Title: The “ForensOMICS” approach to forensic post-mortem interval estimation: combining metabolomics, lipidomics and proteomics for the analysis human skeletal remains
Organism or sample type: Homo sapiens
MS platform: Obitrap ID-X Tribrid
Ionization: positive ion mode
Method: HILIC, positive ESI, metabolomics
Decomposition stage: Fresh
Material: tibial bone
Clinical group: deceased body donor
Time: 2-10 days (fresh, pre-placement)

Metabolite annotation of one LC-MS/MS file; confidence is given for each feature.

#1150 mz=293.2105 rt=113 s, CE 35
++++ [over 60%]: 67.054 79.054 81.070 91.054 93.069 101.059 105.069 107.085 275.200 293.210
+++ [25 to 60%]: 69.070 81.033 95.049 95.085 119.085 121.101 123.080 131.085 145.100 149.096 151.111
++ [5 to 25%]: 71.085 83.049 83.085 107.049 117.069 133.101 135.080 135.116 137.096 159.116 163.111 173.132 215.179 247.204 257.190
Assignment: The ion is C18H29O3+.
Fragment ions: 67.054 = C5H7+; 69.070 = C5H9+; 71.085 = C5H11+; 79.054 = C6H7+; 81.033 = C5H5O+; 81.070 = C6H9+; 83.049 = C5H7O+; 83.085 = C6H11+; 91.054 = C7H7+; 93.069 = C7H9+; 95.049 = C6H7O+; 95.085 = C7H11+; 101.059 = C5H9O2+; 105.069 = C8H9+; 107.049 = C7H7O+; 107.085 = C8H11+; 117.069 = C9H9+; 119.085 = C9H11+; 121.101 = C9H13+; 123.080 = C8H11O+; 131.085 = C10H11+; 133.101 = C10H13+; 135.080 = C9H11O+; 135.116 = C10H15+; 137.096 = C9H13O+; 145.100 = C11H13+; 149.096 = C10H13O+; 151.111 = C10H15O+; 159.116 = C12H15+; 163.111 = C11H15O+; 173.132 = C13H17+; 215.179 = C16H23+ (loss of C2H6O3); 247.204 = C17H27O+ (loss of CH2O2); 275.200 = C18H27O2+ (loss of H2O); 293.210 = precursor

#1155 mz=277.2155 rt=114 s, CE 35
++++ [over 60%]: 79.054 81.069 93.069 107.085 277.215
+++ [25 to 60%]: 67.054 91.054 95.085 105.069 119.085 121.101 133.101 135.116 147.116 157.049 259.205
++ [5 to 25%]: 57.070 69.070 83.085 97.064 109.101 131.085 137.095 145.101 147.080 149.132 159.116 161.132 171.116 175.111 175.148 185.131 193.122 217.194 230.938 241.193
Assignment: The ion is C18H29O2+.
Fragment ions: 57.070 = C4H9+; 67.054 = C5H7+; 69.070 = C5H9+; 79.054 = C6H7+; 81.069 = C6H9+; 83.085 = C6H11+; 91.054 = C7H7+; 93.069 = C7H9+; 95.085 = C7H11+; 97.064 = C6H9O+; 105.069 = C8H9+; 107.085 = C8H11+; 109.101 = C8H13+; 119.085 = C9H11+; 121.101 = C9H13+; 131.085 = C10H11+; 133.101 = C10H13+; 135.116 = C10H15+; 137.095 = C9H13O+; 145.101 = C11H13+; 147.080 = C10H11O+; 147.116 = C11H15+; 149.132 = C11H17+; 159.116 = C12H15+; 161.132 = C12H17+; 175.111 = C12H15O+; 175.148 = C13H19+; 193.122 = C12H17O2+ (loss of C6H12); 217.194 = C16H25+ (loss of C2H4O2); 241.193 = C18H25+ (loss of 2 H2O); 259.205 = C18H27O+ (loss of H2O); 277.215 = precursor

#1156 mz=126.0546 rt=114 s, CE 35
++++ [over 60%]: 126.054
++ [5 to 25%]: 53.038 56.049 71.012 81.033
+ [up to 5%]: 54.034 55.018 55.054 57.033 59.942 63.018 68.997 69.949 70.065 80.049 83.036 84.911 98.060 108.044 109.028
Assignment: C6H8NO2+; most likely C6H7NO2 as [M+H]+. No structure assigned.
Fragment ions: 53.038 = C4H5+ (loss of C2H3NO2); 54.034 = C3H4N+ (loss of C3H4O2); 55.018 = C3H3O+ (loss of C3H5NO); 55.054 = C4H7+ (loss of C2HNO2); 56.049 = C3H6N+ (loss of C3H2O2); 57.033 = C3H5O+ (loss of C3H3NO); 68.997 = C3HO2+ (loss of C3H7N); 70.065 = C4H8N+ (loss of C2O2); 71.012 = C3H3O2+ (loss of C3H5N); 80.049 = C5H6N+ (loss of CH2O2); 81.033 = C5H5O+ (loss of CH3NO); 98.060 = C5H8NO+ (loss of CO); 108.044 = C6H6NO+ (loss of H2O); 109.028 = C6H5O2+ (loss of NH3); 126.054 = precursor
Candidates for C6H7NO2 [M+H]+, with the chance of each: 2-methyl-4H-1,4-oxazepin-5-one, CC1=CNC(=O)C=CO1 6%; Cc1occc(=O)c1N (in silico) 4%; Cc1c(N)occc1=O (in silico) 3%; other 87%

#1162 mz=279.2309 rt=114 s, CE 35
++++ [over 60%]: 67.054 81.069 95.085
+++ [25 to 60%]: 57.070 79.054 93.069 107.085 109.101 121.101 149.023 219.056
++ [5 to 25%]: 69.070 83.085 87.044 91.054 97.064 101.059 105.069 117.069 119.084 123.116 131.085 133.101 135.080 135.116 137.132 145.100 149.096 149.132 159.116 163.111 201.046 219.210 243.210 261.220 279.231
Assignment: The ion is C18H31O2+. Class: Fatty Acyls.
Fragment ions: 57.070 = C4H9+; 67.054 = C5H7+; 69.070 = C5H9+; 79.054 = C6H7+; 81.069 = C6H9+; 83.085 = C6H11+; 87.044 = C4H7O2+; 91.054 = C7H7+; 93.069 = C7H9+; 95.085 = C7H11+; 97.064 = C6H9O+; 101.059 = C5H9O2+; 105.069 = C8H9+; 107.085 = C8H11+; 109.101 = C8H13+; 117.069 = C9H9+; 119.084 = C9H11+; 121.101 = C9H13+; 123.116 = C9H15+; 131.085 = C10H11+; 133.101 = C10H13+; 135.080 = C9H11O+; 135.116 = C10H15+; 137.132 = C10H17+; 145.100 = C11H13+; 149.096 = C10H13O+; 149.132 = C11H17+; 163.111 = C11H15O+; 219.210 = C16H27+ (loss of C2H4O2); 243.210 = C18H27+ (loss of 2 H2O); 261.220 = C18H29O+ (loss of H2O); 279.231 = precursor

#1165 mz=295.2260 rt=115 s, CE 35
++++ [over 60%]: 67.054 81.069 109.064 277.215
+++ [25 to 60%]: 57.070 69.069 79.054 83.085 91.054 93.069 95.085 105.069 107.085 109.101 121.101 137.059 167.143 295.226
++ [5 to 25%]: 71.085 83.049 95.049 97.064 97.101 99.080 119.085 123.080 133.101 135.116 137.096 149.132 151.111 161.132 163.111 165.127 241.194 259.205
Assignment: The ion is C18H31O3+.
Fragment ions: 57.070 = C4H9+; 67.054 = C5H7+; 69.069 = C5H9+; 71.085 = C5H11+; 79.054 = C6H7+; 81.069 = C6H9+; 83.049 = C5H7O+; 83.085 = C6H11+; 91.054 = C7H7+; 93.069 = C7H9+; 95.049 = C6H7O+; 95.085 = C7H11+; 97.064 = C6H9O+; 97.101 = C7H13+; 99.080 = C6H11O+; 105.069 = C8H9+; 107.085 = C8H11+; 109.064 = C7H9O+; 109.101 = C8H13+; 119.085 = C9H11+; 121.101 = C9H13+; 123.080 = C8H11O+; 133.101 = C10H13+; 135.116 = C10H15+; 137.059 = C8H9O2+; 137.096 = C9H13O+; 149.132 = C11H17+; 151.111 = C10H15O+; 161.132 = C12H17+; 163.111 = C11H15O+; 165.127 = C11H17O+; 167.143 = C11H19O+; 241.194 = C18H25+ (loss of 3 H2O); 259.205 = C18H27O+ (loss of 2 H2O); 277.215 = C18H29O2+ (loss of H2O); 295.226 = precursor

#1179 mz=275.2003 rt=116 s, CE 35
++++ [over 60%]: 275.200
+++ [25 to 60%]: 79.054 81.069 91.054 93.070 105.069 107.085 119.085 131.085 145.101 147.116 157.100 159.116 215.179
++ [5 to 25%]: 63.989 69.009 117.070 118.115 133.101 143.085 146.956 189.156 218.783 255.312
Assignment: The ion is C18H27O2+. Class: Fatty Acyls. May be an in-source fragment.
Fragment ions: 79.054 = C6H7+; 81.069 = C6H9+; 91.054 = C7H7+; 93.070 = C7H9+; 105.069 = C8H9+; 107.085 = C8H11+; 117.070 = C9H9+; 119.085 = C9H11+; 131.085 = C10H11+; 133.101 = C10H13+; 143.085 = C11H11+; 145.101 = C11H13+; 147.116 = C11H15+; 157.100 = C12H13+; 159.116 = C12H15+; 215.179 = C16H23+ (loss of C2H4O2); 275.200 = precursor

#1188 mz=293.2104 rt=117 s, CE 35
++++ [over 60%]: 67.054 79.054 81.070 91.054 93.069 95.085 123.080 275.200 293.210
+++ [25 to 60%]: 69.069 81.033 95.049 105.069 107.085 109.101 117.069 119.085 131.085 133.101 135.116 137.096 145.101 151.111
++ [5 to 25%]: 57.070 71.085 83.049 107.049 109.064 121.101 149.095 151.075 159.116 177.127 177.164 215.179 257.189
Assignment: The ion is C18H29O3+.
Fragment ions: 57.070 = C4H9+; 67.054 = C5H7+; 69.069 = C5H9+; 71.085 = C5H11+; 79.054 = C6H7+; 81.033 = C5H5O+; 81.070 = C6H9+; 83.049 = C5H7O+; 91.054 = C7H7+; 93.069 = C7H9+; 95.049 = C6H7O+; 95.085 = C7H11+; 105.069 = C8H9+; 107.049 = C7H7O+; 107.085 = C8H11+; 109.064 = C7H9O+; 109.101 = C8H13+; 117.069 = C9H9+; 119.085 = C9H11+; 121.101 = C9H13+; 123.080 = C8H11O+; 131.085 = C10H11+; 133.101 = C10H13+; 135.116 = C10H15+; 137.096 = C9H13O+; 145.101 = C11H13+; 149.095 = C10H13O+; 151.075 = C9H11O2+; 151.111 = C10H15O+; 159.116 = C12H15+; 177.127 = C12H17O+; 177.164 = C13H21+; 215.179 = C16H23+ (loss of C2H6O3); 257.189 = C18H25O+ (loss of 2 H2O); 275.200 = C18H27O2+ (loss of H2O); 293.210 = precursor

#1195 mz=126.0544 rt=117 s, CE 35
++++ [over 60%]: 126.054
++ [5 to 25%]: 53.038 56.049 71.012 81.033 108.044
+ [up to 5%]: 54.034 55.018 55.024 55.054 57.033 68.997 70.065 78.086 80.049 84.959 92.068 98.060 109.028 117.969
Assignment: C6H8NO2+; most likely C6H7NO2 as [M+H]+. No structure assigned.
Fragment ions: 53.038 = C4H5+ (loss of C2H3NO2); 54.034 = C3H4N+ (loss of C3H4O2); 55.018 = C3H3O+ (loss of C3H5NO); 55.054 = C4H7+ (loss of C2HNO2); 56.049 = C3H6N+ (loss of C3H2O2); 57.033 = C3H5O+ (loss of C3H3NO); 68.997 = C3HO2+ (loss of C3H7N); 70.065 = C4H8N+ (loss of C2O2); 71.012 = C3H3O2+ (loss of C3H5N); 80.049 = C5H6N+ (loss of CH2O2); 81.033 = C5H5O+ (loss of CH3NO); 98.060 = C5H8NO+ (loss of CO); 108.044 = C6H6NO+ (loss of H2O); 109.028 = C6H5O2+ (loss of NH3); 126.054 = precursor
Candidates for C6H7NO2 [M+H]+, with the chance of each: 2-methyl-4H-1,4-oxazepin-5-one, CC1=CNC(=O)C=CO1 6%; Cc1occc(=O)c1N (in silico) 4%; Cc1c(N)occc1=O (in silico) 3%; other 87%

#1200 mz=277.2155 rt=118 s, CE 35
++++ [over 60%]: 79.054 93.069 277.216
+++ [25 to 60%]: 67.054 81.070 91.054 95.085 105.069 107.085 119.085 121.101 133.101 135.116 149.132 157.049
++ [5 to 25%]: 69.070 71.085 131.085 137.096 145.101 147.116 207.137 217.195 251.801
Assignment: The ion is C18H29O2+. Class: Fatty Acyls.
Fragment ions: 67.054 = C5H7+; 69.070 = C5H9+; 71.085 = C5H11+; 79.054 = C6H7+; 81.070 = C6H9+; 91.054 = C7H7+; 93.069 = C7H9+; 95.085 = C7H11+; 105.069 = C8H9+; 107.085 = C8H11+; 119.085 = C9H11+; 121.101 = C9H13+; 131.085 = C10H11+; 133.101 = C10H13+; 135.116 = C10H15+; 137.096 = C9H13O+; 145.101 = C11H13+; 147.116 = C11H15+; 149.132 = C11H17+; 207.137 = C13H19O2+ (loss of C5H10); 277.216 = precursor

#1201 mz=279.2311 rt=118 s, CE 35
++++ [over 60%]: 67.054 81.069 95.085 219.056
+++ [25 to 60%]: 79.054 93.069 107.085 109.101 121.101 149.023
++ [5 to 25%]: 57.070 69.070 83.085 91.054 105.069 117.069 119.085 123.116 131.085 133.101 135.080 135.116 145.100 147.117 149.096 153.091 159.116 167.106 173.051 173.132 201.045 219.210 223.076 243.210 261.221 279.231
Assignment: The ion is C18H31O2+.
Fragment ions: 57.070 = C4H9+; 67.054 = C5H7+; 69.070 = C5H9+; 79.054 = C6H7+; 81.069 = C6H9+; 83.085 = C6H11+; 91.054 = C7H7+; 93.069 = C7H9+; 95.085 = C7H11+; 105.069 = C8H9+; 107.085 = C8H11+; 109.101 = C8H13+; 117.069 = C9H9+; 119.085 = C9H11+; 121.101 = C9H13+; 123.116 = C9H15+; 131.085 = C10H11+; 133.101 = C10H13+; 135.080 = C9H11O+; 135.116 = C10H15+; 145.100 = C11H13+; 147.117 = C11H15+; 149.096 = C10H13O+; 153.091 = C9H13O2+; 167.106 = C10H15O2+; 219.210 = C16H27+ (loss of C2H4O2); 243.210 = C18H27+ (loss of 2 H2O); 261.221 = C18H29O+ (loss of H2O); 279.231 = precursor

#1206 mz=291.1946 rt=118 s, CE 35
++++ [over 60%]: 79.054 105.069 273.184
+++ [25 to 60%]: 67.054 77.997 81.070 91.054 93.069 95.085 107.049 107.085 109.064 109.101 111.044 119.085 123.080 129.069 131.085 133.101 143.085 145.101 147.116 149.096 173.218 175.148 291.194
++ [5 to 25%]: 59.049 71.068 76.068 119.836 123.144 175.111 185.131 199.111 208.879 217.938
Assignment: The ion is C18H27O3+.
Fragment ions: 59.049 = C3H7O+; 67.054 = C5H7+; 79.054 = C6H7+; 81.070 = C6H9+; 91.054 = C7H7+; 93.069 = C7H9+; 95.085 = C7H11+; 105.069 = C8H9+; 107.049 = C7H7O+; 107.085 = C8H11+; 109.064 = C7H9O+; 109.101 = C8H13+; 111.044 = C6H7O2+; 119.085 = C9H11+; 123.080 = C8H11O+; 129.069 = C10H9+; 131.085 = C10H11+; 133.101 = C10H13+; 143.085 = C11H11+; 145.101 = C11H13+; 147.116 = C11H15+; 149.096 = C10H13O+; 175.111 = C12H15O+; 175.148 = C13H19+; 185.131 = C14H17+; 273.184 = C18H25O2+ (loss of H2O); 291.194 = precursor

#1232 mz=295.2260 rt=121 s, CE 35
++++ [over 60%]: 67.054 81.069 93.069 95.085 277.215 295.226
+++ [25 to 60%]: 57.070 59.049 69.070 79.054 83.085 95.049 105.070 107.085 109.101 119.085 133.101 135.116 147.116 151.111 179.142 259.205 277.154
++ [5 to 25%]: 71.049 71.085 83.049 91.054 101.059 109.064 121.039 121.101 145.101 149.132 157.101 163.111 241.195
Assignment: The ion is C18H31O3+.
Fragment ions: 57.070 = C4H9+; 59.049 = C3H7O+; 67.054 = C5H7+; 69.070 = C5H9+; 71.049 = C4H7O+; 71.085 = C5H11+; 79.054 = C6H7+; 81.069 = C6H9+; 83.049 = C5H7O+; 83.085 = C6H11+; 91.054 = C7H7+; 93.069 = C7H9+; 95.049 = C6H7O+; 95.085 = C7H11+; 101.059 = C5H9O2+; 105.070 = C8H9+; 107.085 = C8H11+; 109.064 = C7H9O+; 109.101 = C8H13+; 119.085 = C9H11+; 121.101 = C9H13+; 133.101 = C10H13+; 135.116 = C10H15+; 145.101 = C11H13+; 147.116 = C11H15+; 149.132 = C11H17+; 151.111 = C10H15O+; 157.101 = C12H13+; 163.111 = C11H15O+; 179.142 = C12H19O+; 241.195 = C18H25+ (loss of 3 H2O); 259.205 = C18H27O+ (loss of 2 H2O); 277.215 = C18H29O2+ (loss of H2O); 295.226 = precursor

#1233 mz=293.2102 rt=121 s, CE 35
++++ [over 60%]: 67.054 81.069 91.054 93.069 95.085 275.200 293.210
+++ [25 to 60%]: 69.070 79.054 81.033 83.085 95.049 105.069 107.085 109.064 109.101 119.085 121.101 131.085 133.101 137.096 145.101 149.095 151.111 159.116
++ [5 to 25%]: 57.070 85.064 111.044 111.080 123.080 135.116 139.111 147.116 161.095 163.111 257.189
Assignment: The ion is C18H29O3+. Class: Fatty Acyls.
Fragment ions: 57.070 = C4H9+; 67.054 = C5H7+; 69.070 = C5H9+; 79.054 = C6H7+; 81.033 = C5H5O+; 81.069 = C6H9+; 83.085 = C6H11+; 85.064 = C5H9O+; 91.054 = C7H7+; 93.069 = C7H9+; 95.049 = C6H7O+; 95.085 = C7H11+; 105.069 = C8H9+; 107.085 = C8H11+; 109.064 = C7H9O+; 109.101 = C8H13+; 111.044 = C6H7O2+; 111.080 = C7H11O+; 119.085 = C9H11+; 121.101 = C9H13+; 123.080 = C8H11O+; 131.085 = C10H11+; 133.101 = C10H13+; 135.116 = C10H15+; 137.096 = C9H13O+; 139.111 = C9H15O+; 145.101 = C11H13+; 147.116 = C11H15+; 149.095 = C10H13O+; 151.111 = C10H15O+; 159.116 = C12H15+; 161.095 = C11H13O+; 163.111 = C11H15O+; 257.189 = C18H25O+ (loss of 2 H2O); 275.200 = C18H27O2+ (loss of H2O); 293.210 = precursor

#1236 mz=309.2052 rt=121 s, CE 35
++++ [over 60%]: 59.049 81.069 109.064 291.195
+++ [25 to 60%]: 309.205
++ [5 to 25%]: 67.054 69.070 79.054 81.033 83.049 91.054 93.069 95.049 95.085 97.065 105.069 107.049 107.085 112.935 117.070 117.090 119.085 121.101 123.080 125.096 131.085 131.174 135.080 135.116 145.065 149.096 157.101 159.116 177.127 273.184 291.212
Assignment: The ion is C18H29O4+.
Fragment ions: 59.049 = C3H7O+; 67.054 = C5H7+; 69.070 = C5H9+; 79.054 = C6H7+; 81.033 = C5H5O+; 81.069 = C6H9+; 83.049 = C5H7O+; 91.054 = C7H7+; 93.069 = C7H9+; 95.049 = C6H7O+; 95.085 = C7H11+; 97.065 = C6H9O+; 105.069 = C8H9+; 107.049 = C7H7O+; 107.085 = C8H11+; 109.064 = C7H9O+; 117.070 = C9H9+; 117.090 = C6H13O2+; 119.085 = C9H11+; 121.101 = C9H13+; 123.080 = C8H11O+; 125.096 = C8H13O+; 131.085 = C10H11+; 135.080 = C9H11O+; 135.116 = C10H15+; 145.065 = C10H9O+; 149.096 = C10H13O+; 157.101 = C12H13+; 159.116 = C12H15+; 177.127 = C12H17O+; 273.184 = C18H25O2+ (loss of 2 H2O); 291.195 = C18H27O3+ (loss of H2O); 309.205 = precursor

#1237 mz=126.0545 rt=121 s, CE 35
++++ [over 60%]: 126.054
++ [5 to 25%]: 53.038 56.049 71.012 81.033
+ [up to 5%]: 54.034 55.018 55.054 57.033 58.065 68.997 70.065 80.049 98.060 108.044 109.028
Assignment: C6H8NO2+; most likely C6H7NO2 as [M+H]+. No structure assigned.
Fragment ions: 53.038 = C4H5+ (loss of C2H3NO2); 54.034 = C3H4N+ (loss of C3H4O2); 55.018 = C3H3O+ (loss of C3H5NO); 55.054 = C4H7+ (loss of C2HNO2); 56.049 = C3H6N+ (loss of C3H2O2); 57.033 = C3H5O+ (loss of C3H3NO); 68.997 = C3HO2+ (loss of C3H7N); 70.065 = C4H8N+ (loss of C2O2); 71.012 = C3H3O2+ (loss of C3H5N); 80.049 = C5H6N+ (loss of CH2O2); 81.033 = C5H5O+ (loss of CH3NO); 98.060 = C5H8NO+ (loss of CO); 108.044 = C6H6NO+ (loss of H2O); 109.028 = C6H5O2+ (loss of NH3); 126.054 = precursor
Candidates for C6H7NO2 [M+H]+, with the chance of each: 2-methyl-4H-1,4-oxazepin-5-one, CC1=CNC(=O)C=CO1 6%; Cc1occc(=O)c1N (in silico) 4%; Cc1c(N)occc1=O (in silico) 3%; other 87%

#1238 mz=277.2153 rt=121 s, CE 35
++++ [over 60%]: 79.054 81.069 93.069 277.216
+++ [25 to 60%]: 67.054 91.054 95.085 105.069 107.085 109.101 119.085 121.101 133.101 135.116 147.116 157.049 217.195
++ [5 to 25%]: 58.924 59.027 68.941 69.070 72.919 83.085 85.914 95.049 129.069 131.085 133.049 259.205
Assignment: The ion is C18H29O2+.
Fragment ions: 67.054 = C5H7+; 69.070 = C5H9+; 79.054 = C6H7+; 81.069 = C6H9+; 83.085 = C6H11+; 91.054 = C7H7+; 93.069 = C7H9+; 95.049 = C6H7O+; 95.085 = C7H11+; 105.069 = C8H9+; 107.085 = C8H11+; 109.101 = C8H13+; 119.085 = C9H11+; 121.101 = C9H13+; 129.069 = C10H9+; 131.085 = C10H11+; 133.101 = C10H13+; 135.116 = C10H15+; 147.116 = C11H15+; 217.195 = C16H25+ (loss of C2H4O2); 259.205 = C18H27O+ (loss of H2O); 277.216 = precursor

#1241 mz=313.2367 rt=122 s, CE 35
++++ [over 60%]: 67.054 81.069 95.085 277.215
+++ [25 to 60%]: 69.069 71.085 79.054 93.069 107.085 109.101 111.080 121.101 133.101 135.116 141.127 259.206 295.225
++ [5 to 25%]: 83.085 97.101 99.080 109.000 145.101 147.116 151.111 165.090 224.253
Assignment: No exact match. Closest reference: FA 18:2;O3 ([M+H-H2O]+ 311.2217), shifted by +2.0157 (+H2). (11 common, 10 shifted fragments) That gives C18H33O4+. The scaffold is a hypothesis.
Fragment ions: 67.054 = C5H7+; 69.069 = C5H9+; 71.085 = C5H11+; 79.054 = C6H7+; 81.069 = C6H9+; 83.085 = C6H11+; 93.069 = C7H9+; 95.085 = C7H11+; 97.101 = C7H13+; 99.080 = C6H11O+; 107.085 = C8H11+; 109.101 = C8H13+; 111.080 = C7H11O+; 121.101 = C9H13+; 133.101 = C10H13+; 135.116 = C10H15+; 145.101 = C11H13+; 147.116 = C11H15+; 151.111 = C10H15O+; 277.215 = C18H29O2+ (loss of 2 H2O); 295.225 = C18H31O3+ (loss of H2O)

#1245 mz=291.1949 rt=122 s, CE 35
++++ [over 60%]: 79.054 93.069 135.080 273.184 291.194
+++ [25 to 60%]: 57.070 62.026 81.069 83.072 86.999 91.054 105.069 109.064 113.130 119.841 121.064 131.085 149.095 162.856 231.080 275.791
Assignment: The ion is C18H27O3+.
Fragment ions: 57.070 = C4H9+; 79.054 = C6H7+; 81.069 = C6H9+; 91.054 = C7H7+; 93.069 = C7H9+; 105.069 = C8H9+; 109.064 = C7H9O+; 121.064 = C8H9O+; 131.085 = C10H11+; 135.080 = C9H11O+; 149.095 = C10H13O+; 273.184 = C18H25O2+ (loss of H2O); 291.194 = precursor
Candidates for C18H26O3 [M+H]+, with the chance of each: CC1=CC2=CCC3C(C)(C)C(O)C(O)CC3(C)C2CC1=O 5%; CC12C=CCOC1=CCC1C2CCC2(C(O)O)CCCC12 3%; CC12C=CCOC1=CCC1C2CCC2(C)C1CCC2(O)O 3%; oxabolone, CC12CCC3C4CCC(=O)C(O)=C4CCC3C1CCC2O 3%; other 86%
